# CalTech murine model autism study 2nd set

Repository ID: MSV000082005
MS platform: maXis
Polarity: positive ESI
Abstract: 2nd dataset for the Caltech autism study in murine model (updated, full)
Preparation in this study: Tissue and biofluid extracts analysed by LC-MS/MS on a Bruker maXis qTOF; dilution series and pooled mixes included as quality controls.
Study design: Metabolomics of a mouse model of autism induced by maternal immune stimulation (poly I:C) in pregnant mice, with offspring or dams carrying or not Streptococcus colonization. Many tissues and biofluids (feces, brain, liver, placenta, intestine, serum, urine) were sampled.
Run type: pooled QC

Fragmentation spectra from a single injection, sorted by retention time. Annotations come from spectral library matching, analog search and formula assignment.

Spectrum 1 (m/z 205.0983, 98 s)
118.0664 [8] = C8H8N+;
144.0822 [6] = C10H10N+;
146.0601 [21] = C9H8NO+;
188.0709 [100] = C11H10NO2+;
189.0764 [7];
205.0971 [37] = C11H13N2O2+ (precursor)
Call: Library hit: Tryptophan; C11H12N2O2; [M+H]+; NC(Cc1c[nH]c2ccccc12)C(=O)O. Ambiguous: O=C(O)CNCc1c[nH]c2ccccc12 fits too. Class: Organoheterocyclic compounds / Indoles and derivatives.

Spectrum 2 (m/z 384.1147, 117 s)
136.0610 [5] = C4H10NO4+;
162.0802 [13] = C9H10N2O+•;
188.0567 [6];
192.0518 [10];
234.0654 [5];
252.0225 [4];
252.0739 [100] = C9H10N5O4+;
253.0737 [10] = C13H9N4O2+;
355.0020 [5];
384.1153 [80] = C14H18N5O8+ (precursor)
Call: Tentative: S-N6-succinyladenosine (C14H17N5O8, [M+H]+), C(O)C1OC(n2cnc3c(NC(CC(=O)O)C(=O)O)ncnc32)C(O)C1O, or a close isomer. Compound class: Nucleosides, nucleotides, and analogues > Purine nucleosides.

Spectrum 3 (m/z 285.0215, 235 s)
92.0499 [11] = C6H6N+;
108.0453 [15] = C6H6NO+;
130.0182 [5] = C4H5ClN3+;
156.0121 [100] = C6H6NO2S+;
157.0146 [7];
285.0219 [95] = C10H10ClN4O2S+ (precursor)
Call: [M+H]+ of C10H9ClN4O2S: Sulfachloropyridazine, Nc1ccc(S(=O)(=O)Nc2ccc(Cl)nn2)cc1, or an isomer much like it. Class: Benzene and substituted derivatives. (p = 0.95).
Ranked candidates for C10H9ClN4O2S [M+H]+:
0.46 Sulfachloropyridazine, Nc1ccc(S(=O)(=O)Nc2ccc(Cl)nn2)cc1
0.04 Sulfaclozine, Nc1ccc(S(=O)(=O)Nc2cncc(Cl)n2)cc1
0.50 none of these

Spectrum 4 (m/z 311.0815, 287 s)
92.0497 [3] = C6H6N+;
108.0450 [4] = C6H6NO+;
154.0630 [2];
155.0696 [2];
156.0122 [13] = C6H6NO2S+;
156.0776 [25] = C6H10N3O2+;
157.0151 [1];
157.0802 [2];
173.0599 [2];
218.0242 [3] = C6H8N3O4S+;
230.0796 [1];
245.1045 [4] = C12H13N4O2+;
311.0816 [100] = C12H15N4O4S+ (precursor)
Call: [M+H]+ of C12H14N4O4S: Sulfadimethoxine, COc1cc(NS(=O)(=O)c2ccc(N)cc2)nc(OC)n1, or an isomer much like it. Class: Benzene and substituted derivatives. (p = 1.00).
Ranked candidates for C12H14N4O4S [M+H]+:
0.40 Sulfadimethoxine, COc1cc(NS(=O)(=O)c2ccc(N)cc2)nc(OC)n1
0.09 sulphamoprine, COc1cc(OC)nc(NS(=O)(=O)c2ccc(N)cc2)n1
0.05 Sulfadoxine, COc1ncnc(NS(=O)(=O)c2ccc(N)cc2)c1OC
0.46 none of these

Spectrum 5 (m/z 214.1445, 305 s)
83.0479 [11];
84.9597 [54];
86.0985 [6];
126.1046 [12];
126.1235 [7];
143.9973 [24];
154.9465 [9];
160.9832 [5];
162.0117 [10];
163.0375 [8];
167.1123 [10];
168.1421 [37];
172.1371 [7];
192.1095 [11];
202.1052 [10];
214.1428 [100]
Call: Unassigned.

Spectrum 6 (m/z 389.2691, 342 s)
139.0797 [6];
145.1024 [13] = C11H13+;
147.1145 [9];
157.1007 [10];
199.1118 [6] = C14H15O+;
199.1508 [10];
213.1638 [13] = C16H21+;
239.1803 [9] = C18H23+;
254.2101 [8];
255.9989 [6];
263.1631 [9];
281.2152 [7];
355.2707 [12];
371.2607 [100] = C24H35O3+;
372.2588 [21];
373.2865 [9];
374.2798 [8];
389.2735 [48] = C24H37O4+ (precursor)
Call: Ion formula C24H37O4+; adduct and structure open. (p = 0.98)

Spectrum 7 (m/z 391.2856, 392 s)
131.0887 [5];
133.1019 [5] = C10H13+;
147.1168 [13] = C11H15+;
157.1051 [4];
161.1353 [6];
189.1633 [5];
201.1734 [4];
207.1455 [5];
213.1646 [6] = C16H21+;
215.1848 [10];
227.1798 [6] = C17H23+;
233.1593 [4];
255.2208 [5];
309.2578 [6] = C23H33+;
355.2652 [100] = C24H35O2+;
356.2685 [16];
373.2738 [37] = C24H37O3+;
374.2817 [12] = C24H38O3+•
Call: Ion formula C24H39O4+; adduct and structure open. Class: Steroids and steroid derivatives. (p = 1.00)

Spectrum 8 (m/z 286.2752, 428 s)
268.2647 [84] = C17H34NO+;
269.2671 [12];
286.2752 [100] = C17H36NO2+ (precursor)
Call: Likely formula C17H35NO2 ([M+H]+, ion C17H36NO2+). (p = 0.92)

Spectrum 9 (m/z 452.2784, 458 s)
280.2662 [8] = C18H34NO+;
311.2595 [100] = C19H35O3+;
312.2628 [19];
391.2294 [5];
434.2689 [26] = C21H41NO6P+;
435.2695 [5];
452.2785 [90] = C21H43NO7P+ (precursor)
Call: Lipid: LPE 16:1 (C21H42NO7P, [M+H]+).

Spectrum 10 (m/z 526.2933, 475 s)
107.0873 [2];
131.0860 [3] = C10H11+;
145.1014 [3] = C11H13+;
159.1176 [2] = C12H15+;
171.1143 [2];
173.0232 [3];
216.0655 [3] = C12H10NO3+;
311.2368 [3];
354.2787 [6];
385.2744 [47];
386.2782 [9];
481.2335 [8];
482.2364 [2];
508.2386 [3];
508.2843 [20] = C27H43NO6P+;
509.2859 [3];
524.2739 [8];
526.2935 [100] = C27H45NO7P+ (precursor)
Call: Fragments are those of a lysophosphatidylethanolamine. Mass fits LPE 22:6, C27H44NO7P, as [M+H]+. The chain is known only by its carbons and double bonds.

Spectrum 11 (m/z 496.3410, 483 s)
125.0005 [5] = C2H6O4P+;
184.0742 [100] = C5H15NO4P+;
185.0773 [6];
496.3409 [62] = C24H51NO7P+ (precursor)
Call: Ion formula C24H51NO7P+; adduct and structure open. Class: Glycerophospholipids. (p = 0.99)

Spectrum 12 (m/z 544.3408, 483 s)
86.0974 [5] = C5H12N+;
104.1082 [31] = C5H14NO+;
125.0022 [7];
184.0743 [100] = C5H15NO4P+;
185.0801 [6];
483.2505 [18];
484.2540 [6];
542.3229 [39];
544.3411 [98] = C28H51NO7P+ (precursor)
Call: LPC 20:4, C28H50NO7P, [M+H]+; lysophosphatidylcholine by its class-specific fragments.

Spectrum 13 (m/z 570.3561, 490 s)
104.1079 [26] = C5H14NO+;
125.0003 [8] = C2H6O4P+;
184.0743 [76] = C5H15NO4P+;
185.0778 [5];
552.3471 [4] = C30H51NO6P+;
570.3556 [100] = C30H53NO7P+ (precursor)
Call: Level 3: LPC 22:5 | C30H52NO7P | [M+H]+.

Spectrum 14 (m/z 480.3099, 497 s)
339.2906 [100] = C21H39O3+;
340.2928 [20];
480.3118 [11] = C23H47NO7P+ (precursor)
Call: Level 3: LPE 18:1 | C23H46NO7P | [M+H]+.

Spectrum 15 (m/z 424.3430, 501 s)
83.0872 [5];
85.0291 [25] = C4H5O2+;
95.0872 [2];
109.0995 [4];
111.0830 [2];
147.1127 [3];
172.9520 [2];
189.1269 [2];
263.2395 [2] = C18H31O+;
273.9533 [3];
310.2390 [3] = C18H32NO3+;
311.2589 [9] = C19H35O3+;
321.2451 [2] = C20H33O3+;
360.9928 [3];
365.2686 [2] = C22H37O4+;
385.2183 [2];
422.2872 [4];
424.3424 [100] = C25H46NO4+ (precursor)
Call: Ion formula C25H46NO4+; adduct and structure open. Class: Fatty Acyls. (p = 0.94)

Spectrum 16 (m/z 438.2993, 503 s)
155.0116 [3] = C3H8O5P+;
198.0544 [2] = C5H13NO5P+;
266.2855 [38] = C18H36N+;
267.2886 [7];
284.2958 [11] = C18H38NO+;
285.2993 [2];
364.2613 [3] = C18H39NO4P+;
395.2565 [2];
420.2880 [5] = C21H43NO5P+;
438.2996 [100] = C21H45NO6P+ (precursor)
Call: Tentative: LPE O-16:1 (C21H44NO6P, [M+H]+). Class: ether lysophosphatidylethanolamine.

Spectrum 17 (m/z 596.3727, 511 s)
104.1073 [22] = C5H14NO+;
125.0020 [9];
184.0744 [79] = C5H15NO4P+;
185.0775 [8];
258.1096 [4];
594.3469 [5];
596.3716 [100] = C32H55NO7P+ (precursor)
Call: lysophosphatidylcholine; LPC 24:6; C32H54NO7P; [M+H]+.

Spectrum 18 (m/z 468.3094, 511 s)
97.1023 [7] = C7H13+;
98.9842 [4] = H4O4P+;
155.0113 [18] = C3H8O5P+;
296.2963 [9] = C19H38NO+;
313.2735 [44];
314.2771 [10];
327.2906 [100] = C20H39O3+;
328.2949 [20];
393.2380 [4];
407.2562 [6] = C20H40O6P+;
423.2896 [17] = C21H44O6P+;
424.2928 [6];
448.3211 [7];
449.2678 [14];
450.2993 [30] = C22H45NO6P+;
466.3322 [65];
468.3085 [90] = C22H47NO7P+ (precursor)
Call: Lipid: LPE 17:0 (C22H46NO7P, [M+H]+).

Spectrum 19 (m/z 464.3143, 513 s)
142.0285 [2];
155.0106 [4] = C3H8O5P+;
173.0217 [3] = C3H10O6P+;
198.0532 [2] = C5H13NO5P+;
292.3008 [26] = C20H38N+;
293.3048 [5];
296.2968 [1];
310.3119 [9] = C20H40NO+;
311.3154 [2];
313.2726 [2];
327.2900 [10];
390.2785 [3] = C20H41NO4P+;
423.2890 [3];
446.3035 [4] = C23H45NO5P+;
448.3169 [2];
450.2983 [3];
464.3145 [100] = C23H47NO6P+ (precursor)
Call: C23H46NO6P, [M+H]+: LPE O-18:2 or an isomer (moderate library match). Double-bond position and branching are not determined. Class: ether lysophosphatidylethanolamine.

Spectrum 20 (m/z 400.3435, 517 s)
85.0292 [25] = C4H5O2+;
86.0334 [1];
144.1022 [3] = C7H14NO2+;
239.2370 [2] = C16H31O+;
341.2690 [7] = C20H37O4+;
342.2707 [2];
400.3428 [100] = C23H46NO4+ (precursor)
Call: Lipid: CAR 16:0 (C23H45NO4, [M+H]+).

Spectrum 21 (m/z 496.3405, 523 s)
86.0614 [4] = C4H8NO+;
104.1071 [18] = C5H14NO+;
124.9984 [11];
155.0088 [4];
184.0743 [82] = C5H15NO4P+;
185.0786 [5];
313.2723 [8];
322.3260 [6];
339.2921 [8] = C21H39O3+;
341.3178 [6];
353.3064 [47] = C22H41O3+;
354.3072 [7];
433.2653 [5];
475.2965 [5];
476.3187 [13];
478.3217 [9];
494.3246 [46];
496.3421 [100] = C24H51NO7P+ (precursor)
Call: [M+H]+ of LPC 16:0, C24H50NO7P (rule-based lipid annotation). The spectrum gives chain length, not branching or attachment site.

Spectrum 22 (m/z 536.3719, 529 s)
104.1077 [11] = C5H14NO+;
125.0011 [5] = C2H6O4P+;
140.0708 [2] = C7H10NO2+;
184.0742 [46] = C5H15NO4P+;
185.0752 [2];
341.3042 [3];
518.3604 [3] = C27H53NO6P+;
536.3715 [100] = C27H55NO7P+ (precursor)
Call: Fragments are those of a lysophosphatidylcholine. Mass fits LPC 19:1, C27H54NO7P, as [M+H]+.

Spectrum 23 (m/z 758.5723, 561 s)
184.0735 [100] = C5H15NO4P+;
185.0762 [6];
755.5545 [4];
758.5718 [30] = C42H81NO8P+ (precursor)
Call: phosphatidylcholine; PC 34:2; C42H80NO8P; [M+H]+.

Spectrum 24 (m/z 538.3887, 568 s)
86.0977 [3] = C5H12N+;
104.1079 [17] = C5H14NO+;
124.9987 [3];
184.0748 [49] = C5H15NO4P+;
355.3214 [7] = C22H43O3+;
535.3043 [3];
536.4123 [4];
538.3880 [100] = C27H57NO7P+ (precursor)
Call: lysophosphatidylcholine; LPC 19:0; C27H56NO7P; [M+H]+.

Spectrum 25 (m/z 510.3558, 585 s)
98.9795 [3];
155.0127 [4];
173.0236 [4];
198.0533 [5] = C5H13NO5P+;
338.2104 [4] = C15H33NO5P+;
338.3386 [13];
341.3055 [21] = C21H41O3+;
369.3366 [79] = C23H45O3+;
370.2995 [4];
370.3388 [18];
371.3433 [4];
449.3057 [7] = C23H46O6P+;
492.3455 [21] = C25H51NO6P+;
493.3496 [7];
507.3630 [5];
510.3576 [100] = C25H53NO7P+ (precursor)
Call: [M+H]+ of LPE 20:0, C25H52NO7P (rule-based lipid annotation).

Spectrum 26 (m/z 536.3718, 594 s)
111.1179 [4] = C8H15+;
216.0643 [3] = C5H15NO6P+;
262.2530 [4] = C18H32N+;
364.3555 [6];
395.3524 [68] = C25H47O3+;
396.3589 [15];
451.2118 [3];
475.3214 [5] = C25H48O6P+;
518.3632 [22] = C27H53NO6P+;
519.3674 [5];
536.3714 [100] = C27H55NO7P+ (precursor)
Call: LPE 22:1, C27H54NO7P, [M+H]+; lysophosphatidylethanolamine by its class-specific fragments.

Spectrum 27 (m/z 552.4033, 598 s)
88.0398 [4] = C3H6NO2+;
104.1074 [25] = C5H14NO+;
125.0006 [8] = C2H6O4P+;
173.0189 [3];
184.0748 [77] = C5H15NO4P+;
185.0770 [6];
258.1094 [4];
369.3364 [30] = C23H45O3+;
370.3399 [7];
382.3348 [5] = C23H44NO3+;
534.3946 [4] = C28H57NO6P+;
536.3359 [4];
549.4786 [8];
552.4032 [100] = C28H59NO7P+ (precursor)
Call: Lipid: LPC 20:0 (C28H58NO7P, [M+H]+).

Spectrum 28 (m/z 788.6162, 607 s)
184.0743 [100] = C5H15NO4P+;
185.0774 [7];
605.5536 [8] = C39H73O4+;
788.6168 [25] = C44H87NO8P+ (precursor)
Call: PC 36:1, C44H86NO8P, [M+H]+; phosphatidylcholine by its class-specific fragments.

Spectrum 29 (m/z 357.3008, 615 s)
81.0711 [9] = C6H9+;
83.0869 [8] = C6H11+;
95.0858 [19] = C7H11+;
97.1017 [6] = C7H13+;
107.0870 [8] = C8H11+;
109.1024 [8] = C8H13+;
111.1170 [7] = C8H15+;
121.1031 [17];
135.1166 [20] = C10H15+;
149.1327 [12] = C11H17+;
247.2436 [35] = C18H31+;
248.2457 [7];
265.2538 [100] = C18H33O+;
266.2581 [22];
283.2664 [6];
339.2898 [63] = C21H39O3+;
340.2949 [9];
357.3033 [33] = C21H41O4+ (precursor)
Call: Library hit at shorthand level: MG 18:1 | C21H40O4 | [M+H]+. Belongs to monoacylglycerol.
